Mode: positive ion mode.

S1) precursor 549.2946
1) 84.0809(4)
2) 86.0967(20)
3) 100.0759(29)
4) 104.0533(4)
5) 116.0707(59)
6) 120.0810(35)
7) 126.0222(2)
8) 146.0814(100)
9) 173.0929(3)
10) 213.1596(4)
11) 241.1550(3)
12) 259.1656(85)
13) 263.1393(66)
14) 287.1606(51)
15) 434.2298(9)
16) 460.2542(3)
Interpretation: Ion C27H41N4O8+, likely [M+H]+ of C27H40N4O8; structure open. Likely class: Carboxylic acids and derivatives. Estimated probability 0.96. RT 2.4 min.
Annotated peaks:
  86.0967 C5H12N+
  100.0759 C5H10NO+
  116.0707 C5H10NO2+
  120.0810 C8H10N+
  146.0814 C6H12NO3+
  259.1656 C12H23N2O4+
  263.1393 C14H19N2O3+
  287.1606 C13H23N2O5+
  434.2298 C22H32N3O6+

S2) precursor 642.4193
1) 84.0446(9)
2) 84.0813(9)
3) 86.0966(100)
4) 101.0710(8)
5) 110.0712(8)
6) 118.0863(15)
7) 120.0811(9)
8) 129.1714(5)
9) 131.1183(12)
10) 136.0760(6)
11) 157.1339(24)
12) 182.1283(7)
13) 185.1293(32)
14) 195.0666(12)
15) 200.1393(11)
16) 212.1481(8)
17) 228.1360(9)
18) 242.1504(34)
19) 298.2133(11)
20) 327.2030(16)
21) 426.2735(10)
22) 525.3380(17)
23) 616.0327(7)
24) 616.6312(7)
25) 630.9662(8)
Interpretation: Ion C30H56N7O8+, likely [M+H]+ of C30H55N7O8; structure open. Likely class: Carboxylic acids and derivatives. Estimated probability 0.92. RT 2.4 min.
Annotated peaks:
  84.0446 C4H6NO+
  84.0813 C5H10N+
  86.0966 C5H12N+
  101.0710 C4H9N2O+
  110.0712 C5H8N3+
  118.0863 C5H12NO2+
  120.0811 C8H10N+
  131.1183 C6H15N2O+
  136.0760 C8H10NO+
  157.1339 C8H17N2O+
  182.1283 C9H16N3O+
  185.1293 C9H17N2O2+
  195.0666 C11H7N4+
  200.1393 C9H18N3O2+
  242.1504 C11H20N3O3+
  298.2133 C15H28N3O3+
  327.2030 C15H27N4O4+

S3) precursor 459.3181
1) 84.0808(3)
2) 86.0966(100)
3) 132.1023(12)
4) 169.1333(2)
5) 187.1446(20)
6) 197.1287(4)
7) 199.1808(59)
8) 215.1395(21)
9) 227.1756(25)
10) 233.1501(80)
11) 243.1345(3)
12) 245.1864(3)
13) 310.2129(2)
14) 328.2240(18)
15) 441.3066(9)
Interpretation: Ion C22H43N4O6+, likely [M+H]+ of C22H42N4O6; structure open. Likely class: Polypeptides. Estimated probability 0.98. RT 2.4 min.
Annotated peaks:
  86.0966 C5H12N+
  132.1023 C6H14NO2+
  187.1446 C9H19N2O2+
  199.1808 C11H23N2O+
  215.1395 C10H19N2O3+
  227.1756 C12H23N2O2+
  233.1501 C10H21N2O4+
  328.2240 C16H30N3O4+
  441.3066 C22H41N4O5+

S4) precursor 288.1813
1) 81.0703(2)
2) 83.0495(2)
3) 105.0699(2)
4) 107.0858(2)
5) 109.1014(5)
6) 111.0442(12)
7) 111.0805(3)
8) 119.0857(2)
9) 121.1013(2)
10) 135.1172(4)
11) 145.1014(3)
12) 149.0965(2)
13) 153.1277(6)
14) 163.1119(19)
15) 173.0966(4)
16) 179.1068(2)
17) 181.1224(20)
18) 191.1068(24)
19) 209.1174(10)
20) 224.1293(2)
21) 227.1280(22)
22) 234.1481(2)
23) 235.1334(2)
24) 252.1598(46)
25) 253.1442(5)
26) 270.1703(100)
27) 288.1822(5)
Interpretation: Ion C14H26NO5+, likely [M+H]+ of C14H25NO5; structure open. Estimated probability 0.97. RT 2.4 min.
Ranked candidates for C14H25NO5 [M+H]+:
  O=C(O)CCCCCCCC(=O)CCC(=O)NCCO (0.16)
  other (0.84)
Annotated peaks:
  109.1014 C8H13+
  111.0442 C6H7O2+
  135.1172 C10H15+
  153.1277 C10H17O+
  163.1119 C11H15O+
  181.1224 C11H17O2+
  191.1068 C12H15O2+
  209.1174 C12H17O3+
  227.1280 C12H19O4+
  252.1598 C14H22NO3+
  253.1442 C14H21O4+
  270.1703 C14H24NO4+
  288.1822 C14H26NO5+ (precursor)

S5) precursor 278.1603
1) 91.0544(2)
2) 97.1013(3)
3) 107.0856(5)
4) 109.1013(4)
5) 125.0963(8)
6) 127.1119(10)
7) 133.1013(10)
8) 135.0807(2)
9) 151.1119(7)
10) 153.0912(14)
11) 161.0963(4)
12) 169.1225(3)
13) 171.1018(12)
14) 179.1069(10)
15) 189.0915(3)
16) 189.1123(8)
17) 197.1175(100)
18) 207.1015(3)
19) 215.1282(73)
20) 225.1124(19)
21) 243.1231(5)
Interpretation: Ion C12H24NO6+, likely [M+NH4]+ of C12H20O6; structure open. Estimated probability 0.96. RT 2.4 min.
Ranked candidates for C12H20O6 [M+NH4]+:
  O=C(O)CCCCCCCC(=O)CC(O)C(=O)O (in silico) (0.14)
  8-[(2S,4S)-2,4-dihydroxy-3-oxooxolan-2-yl]octanoic acid, O=C(O)CCCCCCCC1(O)OCC(O)C1=O (0.09)
  other (0.77)
Annotated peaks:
  107.0856 C8H11+
  125.0963 C8H13O+
  127.1119 C8H15O+
  133.1013 C10H13+
  151.1119 C10H15O+
  153.0912 C9H13O2+
  171.1018 C9H15O3+
  179.1069 C11H15O2+
  189.1123 C9H17O4+
  197.1175 C11H17O3+
  215.1282 C11H19O4+
  225.1124 C12H17O4+
  243.1231 C12H19O5+

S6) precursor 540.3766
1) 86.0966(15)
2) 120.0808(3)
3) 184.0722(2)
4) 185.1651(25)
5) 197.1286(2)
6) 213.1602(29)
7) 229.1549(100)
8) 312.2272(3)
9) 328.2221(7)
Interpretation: Ion C27H50N5O6+, likely [M+H]+ of C27H49N5O6; structure open. Estimated probability 0.93. RT 2.4 min.
Annotated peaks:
  86.0966 C5H12N+
  185.1651 C10H21N2O+
  213.1602 C11H21N2O2+
  229.1549 C11H21N2O3+

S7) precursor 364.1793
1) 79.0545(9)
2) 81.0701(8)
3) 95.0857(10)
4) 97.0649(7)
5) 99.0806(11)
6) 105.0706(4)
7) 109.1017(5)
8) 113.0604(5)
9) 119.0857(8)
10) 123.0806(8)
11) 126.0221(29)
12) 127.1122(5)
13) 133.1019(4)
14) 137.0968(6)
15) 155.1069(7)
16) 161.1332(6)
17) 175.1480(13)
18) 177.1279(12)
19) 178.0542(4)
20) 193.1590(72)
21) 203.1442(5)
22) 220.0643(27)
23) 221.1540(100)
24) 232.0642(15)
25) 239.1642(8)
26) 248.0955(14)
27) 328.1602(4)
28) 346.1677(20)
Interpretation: Ion C16H30NO6S+, likely [M+H]+ of C16H29NO6S; structure open. Likely class: Fatty Acyls. Estimated probability 0.92. RT 2.5 min.
Ranked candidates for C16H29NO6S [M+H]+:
  CCCCCC(=O)CCC(=O)CCCCC(=O)NCCS(=O)(=O)O (in silico) (0.15)
  CCCCCC(=O)CCCC(=O)CCCC(=O)NCCS(=O)(=O)O (in silico) (0.03)
  other (0.82)
Annotated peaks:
  79.0545 C6H7+
  81.0701 C6H9+
  95.0857 C7H11+
  97.0649 C6H9O+
  99.0806 C6H11O+
  105.0706 C8H9+
  109.1017 C8H13+
  113.0604 C6H9O2+
  119.0857 C9H11+
  123.0806 C8H11O+
  126.0221 C2H8NO3S+
  127.1122 C8H15O+
  133.1019 C10H13+
  137.0968 C9H13O+
  155.1069 C9H15O2+
  161.1332 C12H17+
  175.1480 C13H19+
  177.1279 C12H17O+
  178.0542 C6H12NO3S+
  193.1590 C13H21O+
  203.1442 C14H19O+
  220.0643 C8H14NO4S+
  221.1540 C14H21O2+
  232.0642 C9H14NO4S+
  239.1642 C14H23O3+
  248.0955 C10H18NO4S+
  346.1677 C16H28NO5S+

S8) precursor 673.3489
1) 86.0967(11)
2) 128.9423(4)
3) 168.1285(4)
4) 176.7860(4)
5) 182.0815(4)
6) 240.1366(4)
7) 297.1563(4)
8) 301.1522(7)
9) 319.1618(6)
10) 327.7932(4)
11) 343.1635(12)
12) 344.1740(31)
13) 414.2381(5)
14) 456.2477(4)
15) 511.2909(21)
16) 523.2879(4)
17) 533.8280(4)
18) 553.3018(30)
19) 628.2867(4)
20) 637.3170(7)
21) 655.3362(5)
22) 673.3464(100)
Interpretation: Not annotated. RT 2.5 min.

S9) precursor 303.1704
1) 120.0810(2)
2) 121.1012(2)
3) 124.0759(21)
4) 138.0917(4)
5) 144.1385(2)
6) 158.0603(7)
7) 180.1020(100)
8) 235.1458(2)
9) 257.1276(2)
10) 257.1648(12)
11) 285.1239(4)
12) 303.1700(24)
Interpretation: Ion formula probably C17H23N2O3+. Estimated probability 0.53. RT 2.5 min.
Annotated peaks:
  124.0759 C7H10NO+
  158.0603 C10H8NO+
  180.1020 C10H14NO2+
  257.1648 C16H21N2O+
  303.1700 C17H23N2O3+ (precursor)

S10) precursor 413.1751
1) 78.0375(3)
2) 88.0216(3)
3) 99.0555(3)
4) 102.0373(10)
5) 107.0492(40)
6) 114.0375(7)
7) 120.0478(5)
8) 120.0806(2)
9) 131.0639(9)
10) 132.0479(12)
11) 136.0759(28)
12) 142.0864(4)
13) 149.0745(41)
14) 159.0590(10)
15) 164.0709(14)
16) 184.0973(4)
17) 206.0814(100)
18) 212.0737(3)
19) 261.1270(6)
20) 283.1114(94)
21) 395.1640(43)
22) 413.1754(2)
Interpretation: Ion C19H29N2O6S+, likely [M+H]+ of C19H28N2O6S; structure open. Likely class: Carboxylic acids and derivatives. Estimated probability 0.98. RT 2.5 min.
Ranked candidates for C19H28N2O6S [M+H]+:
  CC(C)(CO)C(O)C(=O)NCCC(=O)NCCSC(=O)Cc1ccc(O)cc1 (in silico) (0.18)
  other (0.82)
Annotated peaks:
  102.0373 C4H8NS+
  107.0492 C7H7O+
  114.0375 C5H8NS+
  120.0478 C4H10NOS+
  131.0639 C5H11N2S+
  132.0479 C5H10NOS+
  136.0759 C8H10NO+
  142.0864 C7H12NO2+
  149.0745 C5H13N2OS+
  159.0590 C6H11N2OS+
  164.0709 C9H10NO2+
  184.0973 C9H14NO3+
  206.0814 C11H12NO3+
  261.1270 C11H21N2O3S+
  283.1114 C13H19N2O3S+
  395.1640 C19H27N2O5S+
  413.1754 C19H29N2O6S+ (precursor)

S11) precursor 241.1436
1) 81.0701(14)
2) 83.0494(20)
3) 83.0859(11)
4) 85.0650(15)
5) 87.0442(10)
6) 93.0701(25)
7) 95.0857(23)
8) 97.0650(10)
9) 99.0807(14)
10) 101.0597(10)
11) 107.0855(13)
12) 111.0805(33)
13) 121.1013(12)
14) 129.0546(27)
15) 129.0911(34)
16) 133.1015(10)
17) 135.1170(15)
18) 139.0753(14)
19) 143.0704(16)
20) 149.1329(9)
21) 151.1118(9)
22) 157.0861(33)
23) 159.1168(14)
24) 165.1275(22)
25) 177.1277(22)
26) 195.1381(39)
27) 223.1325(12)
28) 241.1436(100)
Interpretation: Ion C13H21O4+, likely [M+H]+ of C13H20O4; structure open. Estimated probability 0.88. RT 2.5 min.
Annotated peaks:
  81.0701 C6H9+
  83.0494 C5H7O+
  83.0859 C6H11+
  85.0650 C5H9O+
  87.0442 C4H7O2+
  93.0701 C7H9+
  95.0857 C7H11+
  97.0650 C6H9O+
  99.0807 C6H11O+
  101.0597 C5H9O2+
  107.0855 C8H11+
  111.0805 C7H11O+
  121.1013 C9H13+
  129.0546 C6H9O3+
  129.0911 C7H13O2+
  133.1015 C10H13+
  135.1170 C10H15+
  139.0753 C8H11O2+
  143.0704 C7H11O3+
  149.1329 C11H17+
  151.1118 C10H15O+
  157.0861 C8H13O3+
  159.1168 C12H15+
  165.1275 C11H17O+
  177.1277 C12H17O+
  195.1381 C12H19O2+
  223.1325 C13H19O3+
  241.1436 C13H21O4+ (precursor)

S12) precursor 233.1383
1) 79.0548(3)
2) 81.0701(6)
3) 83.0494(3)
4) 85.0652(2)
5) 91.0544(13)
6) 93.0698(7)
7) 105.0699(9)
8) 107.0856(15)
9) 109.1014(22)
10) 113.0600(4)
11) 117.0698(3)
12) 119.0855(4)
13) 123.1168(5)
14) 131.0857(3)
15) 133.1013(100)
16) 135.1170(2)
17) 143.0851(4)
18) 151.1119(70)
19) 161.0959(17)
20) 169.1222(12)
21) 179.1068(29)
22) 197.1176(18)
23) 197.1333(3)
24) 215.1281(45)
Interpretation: Ion C11H21O5+, likely [M+H]+ of C11H20O5; structure open. Estimated probability 1.00. RT 2.5 min.
Ranked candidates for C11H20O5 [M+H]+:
  3-hydroxyundecanedioic acid, O=C(O)CCCCCCCC(O)CC(=O)O (0.45)
  other (0.55)
Annotated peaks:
  81.0701 C6H9+
  91.0544 C7H7+
  93.0698 C7H9+
  105.0699 C8H9+
  107.0856 C8H11+
  109.1014 C8H13+
  123.1168 C9H15+
  133.1013 C10H13+
  151.1119 C10H15O+
  161.0959 C11H13O+
  169.1222 C10H17O2+
  179.1068 C11H15O2+
  197.1176 C11H17O3+
  215.1281 C11H19O4+

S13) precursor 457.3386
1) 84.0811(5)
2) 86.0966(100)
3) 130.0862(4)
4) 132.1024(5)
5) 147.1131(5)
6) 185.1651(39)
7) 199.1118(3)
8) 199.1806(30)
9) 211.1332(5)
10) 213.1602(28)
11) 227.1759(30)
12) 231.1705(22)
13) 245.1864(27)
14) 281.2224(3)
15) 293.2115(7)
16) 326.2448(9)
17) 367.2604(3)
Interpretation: Ion C23H45N4O5+, likely [M+H]+ of C23H44N4O5; structure open. Estimated probability 0.96. RT 2.5 min.
Annotated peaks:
  84.0811 C5H10N+
  86.0966 C5H12N+
  132.1024 C6H14NO2+
  147.1131 C6H15N2O2+
  185.1651 C10H21N2O+
  199.1806 C11H23N2O+
  211.1332 C12H19O3+
  213.1602 C11H21N2O2+
  227.1759 C12H23N2O2+
  231.1705 C11H23N2O3+
  245.1864 C12H25N2O3+
  293.2115 C18H29O3+
  326.2448 C17H32N3O3+

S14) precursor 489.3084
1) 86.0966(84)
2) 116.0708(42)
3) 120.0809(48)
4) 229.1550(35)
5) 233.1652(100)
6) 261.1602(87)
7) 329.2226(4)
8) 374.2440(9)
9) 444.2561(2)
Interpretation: Ion C26H41N4O5+, likely [M+H]+ of C26H40N4O5; structure open. Likely class: Polypeptides. Estimated probability 0.99. RT 2.6 min.
Ranked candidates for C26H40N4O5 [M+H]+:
  CCC(C)C(N)C(=O)NC(Cc1ccccc1)C(=O)NC(C(=O)N1CCCC1C(=O)O)C(C)CC (in silico) (0.09)
  CCC(C)C(N)C(=O)NC(Cc1ccccc1)C(=O)NC(CC(C)C)C(=O)N1CCCC1C(=O)O (in silico) (0.03)
  CCC(C)C(NC(=O)C(Cc1ccccc1)NC(=O)C(N)CC(C)C)C(=O)N1CCCC1C(=O)O (in silico) (0.03)
  other (0.85)
Annotated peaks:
  86.0966 C5H12N+
  116.0708 C5H10NO2+
  120.0809 C8H10N+
  229.1550 C11H21N2O3+
  233.1652 C14H21N2O+
  261.1602 C15H21N2O2+
  374.2440 C21H32N3O3+

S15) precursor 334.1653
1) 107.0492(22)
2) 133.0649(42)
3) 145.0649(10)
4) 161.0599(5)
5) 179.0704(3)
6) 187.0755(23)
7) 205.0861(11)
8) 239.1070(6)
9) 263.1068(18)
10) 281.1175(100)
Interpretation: Composition C18H24NO5+; not identified further. Estimated probability 1.00. RT 2.6 min.
Annotated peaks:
  107.0492 C7H7O+
  133.0649 C9H9O+
  145.0649 C10H9O+
  161.0599 C10H9O2+
  187.0755 C12H11O2+
  205.0861 C12H13O3+
  239.1070 C16H15O2+
  263.1068 C18H15O2+
  281.1175 C18H17O3+

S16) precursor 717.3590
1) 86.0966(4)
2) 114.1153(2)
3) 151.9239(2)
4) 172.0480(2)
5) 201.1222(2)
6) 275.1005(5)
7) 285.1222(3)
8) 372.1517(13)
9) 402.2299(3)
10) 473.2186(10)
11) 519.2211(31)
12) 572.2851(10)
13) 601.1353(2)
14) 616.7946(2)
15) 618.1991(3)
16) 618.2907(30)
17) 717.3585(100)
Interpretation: Ion C36H50N6NaO8+, likely [M+Na]+ of C36H50N6O8; structure open. Likely class: Polypeptides. Another ion of the same compound would help confirm this. Estimated probability 0.91. RT 2.6 min.
Annotated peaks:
  86.0966 C5H12N+
  172.0480 C7H7N3NaO+
  275.1005 C12H16N2NaO4+
  372.1517 C14H22N5O7+
  402.2299 C24H28N5O+
  572.2851 C30H39N5NaO5+
  618.2907 C31H41N5NaO7+
  717.3585 C36H50N6NaO8+ (precursor)

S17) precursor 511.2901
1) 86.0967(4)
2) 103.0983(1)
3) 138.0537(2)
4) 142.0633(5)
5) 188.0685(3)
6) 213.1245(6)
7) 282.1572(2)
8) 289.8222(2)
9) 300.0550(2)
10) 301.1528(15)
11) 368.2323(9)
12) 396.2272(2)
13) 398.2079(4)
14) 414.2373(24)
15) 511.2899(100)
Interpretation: Ion C26H40N4NaO5+, likely [M+Na]+ of C26H40N4O5; structure open. Likely class: Polypeptides. Estimated probability 0.96. RT 2.6 min.
Annotated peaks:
  86.0967 C5H12N+
  142.0633 C8H9NNa+
  188.0685 C9H11NNaO2+
  282.1572 C15H21N3NaO+
  301.1528 C15H22N2NaO3+
  368.2323 C20H31N3NaO2+
  396.2272 C21H31N3NaO3+
  398.2079 C22H28N3O4+
  414.2373 C21H33N3NaO4+
  511.2899 C26H40N4NaO5+ (precursor)

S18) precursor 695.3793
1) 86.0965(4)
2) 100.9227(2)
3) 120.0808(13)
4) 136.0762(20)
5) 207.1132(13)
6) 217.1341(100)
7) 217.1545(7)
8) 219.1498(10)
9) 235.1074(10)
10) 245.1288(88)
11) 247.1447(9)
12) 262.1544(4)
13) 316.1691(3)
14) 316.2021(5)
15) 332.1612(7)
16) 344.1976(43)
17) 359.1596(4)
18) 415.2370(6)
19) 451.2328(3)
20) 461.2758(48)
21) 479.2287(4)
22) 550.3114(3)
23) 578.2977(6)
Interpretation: Ion C36H51N6O8+, likely [M+H]+ of C36H50N6O8; structure open. Likely class: Polypeptides. Estimated probability 0.97. RT 2.6 min.
Ranked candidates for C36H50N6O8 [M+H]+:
  CC(NC(=O)C(N)Cc1ccc(O)cc1)C(=O)N1CCCC1C(=O)NC(Cc1ccccc1)C(=O)NC(C(=O)NC(C(=O)O)C(C)C)C(C)C (in silico) (0.22)
  other (0.78)
Annotated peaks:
  120.0808 C8H10N+
  136.0762 C8H10NO+
  207.1132 C11H15N2O2+
  217.1341 C13H17N2O+
  217.1545 C10H21N2O3+
  219.1498 C13H19N2O+
  235.1074 C12H15N2O3+
  245.1288 C14H17N2O2+
  247.1447 C14H19N2O2+
  316.2021 C18H26N3O2+
  332.1612 C17H22N3O4+
  344.1976 C19H26N3O3+
  461.2758 C24H37N4O5+
  479.2287 C26H31N4O5+
  578.2977 C31H40N5O6+

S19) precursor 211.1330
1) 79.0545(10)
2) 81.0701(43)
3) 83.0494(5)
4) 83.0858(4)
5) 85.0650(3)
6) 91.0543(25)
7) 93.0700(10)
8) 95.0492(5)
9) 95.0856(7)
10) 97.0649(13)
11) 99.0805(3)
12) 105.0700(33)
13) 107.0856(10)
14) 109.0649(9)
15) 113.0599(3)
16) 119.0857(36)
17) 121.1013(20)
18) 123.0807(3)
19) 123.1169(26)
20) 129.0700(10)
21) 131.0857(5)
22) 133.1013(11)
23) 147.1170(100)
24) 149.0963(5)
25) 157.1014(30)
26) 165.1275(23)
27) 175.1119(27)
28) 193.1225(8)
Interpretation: Composition C12H19O3+; not identified further. May be an in-source fragment. Estimated probability 1.00. RT 2.6 min.
Annotated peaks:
  79.0545 C6H7+
  81.0701 C6H9+
  83.0494 C5H7O+
  91.0543 C7H7+
  93.0700 C7H9+
  95.0492 C6H7O+
  95.0856 C7H11+
  97.0649 C6H9O+
  105.0700 C8H9+
  107.0856 C8H11+
  109.0649 C7H9O+
  119.0857 C9H11+
  121.1013 C9H13+
  123.1169 C9H15+
  129.0700 C10H9+
  131.0857 C10H11+
  133.1013 C10H13+
  147.1170 C11H15+
  149.0963 C10H13O+
  157.1014 C12H13+
  165.1275 C11H17O+
  175.1119 C12H15O+
  193.1225 C12H17O2+

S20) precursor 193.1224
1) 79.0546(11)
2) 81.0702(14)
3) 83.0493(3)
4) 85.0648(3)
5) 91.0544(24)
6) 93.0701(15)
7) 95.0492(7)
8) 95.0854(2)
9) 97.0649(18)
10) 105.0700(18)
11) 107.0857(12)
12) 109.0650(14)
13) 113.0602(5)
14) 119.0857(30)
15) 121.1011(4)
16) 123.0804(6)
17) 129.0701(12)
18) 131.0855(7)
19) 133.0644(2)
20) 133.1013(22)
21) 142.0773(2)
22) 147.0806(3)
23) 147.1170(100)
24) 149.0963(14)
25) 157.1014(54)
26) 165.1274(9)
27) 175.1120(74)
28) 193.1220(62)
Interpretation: Composition C12H17O2+; not identified further. Estimated probability 1.00. RT 2.6 min.
Annotated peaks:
  79.0546 C6H7+
  81.0702 C6H9+
  91.0544 C7H7+
  93.0701 C7H9+
  95.0492 C6H7O+
  97.0649 C6H9O+
  105.0700 C8H9+
  107.0857 C8H11+
  109.0650 C7H9O+
  113.0602 C6H9O2+
  119.0857 C9H11+
  121.1011 C9H13+
  123.0804 C8H11O+
  129.0701 C10H9+
  131.0855 C10H11+
  133.1013 C10H13+
  147.1170 C11H15+
  149.0963 C10H13O+
  157.1014 C12H13+
  165.1274 C11H17O+
  175.1120 C12H15O+
  193.1220 C12H17O2+ (precursor)

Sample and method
Organism: Mus musculus
MS platform: Q Exactive
Preparation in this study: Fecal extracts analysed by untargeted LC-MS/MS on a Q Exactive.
Sample metadata: medium: normal chow diet; treatment: BSH inactive (BSH-); material: feces
Dataset: BSH diet mouse fecal QE
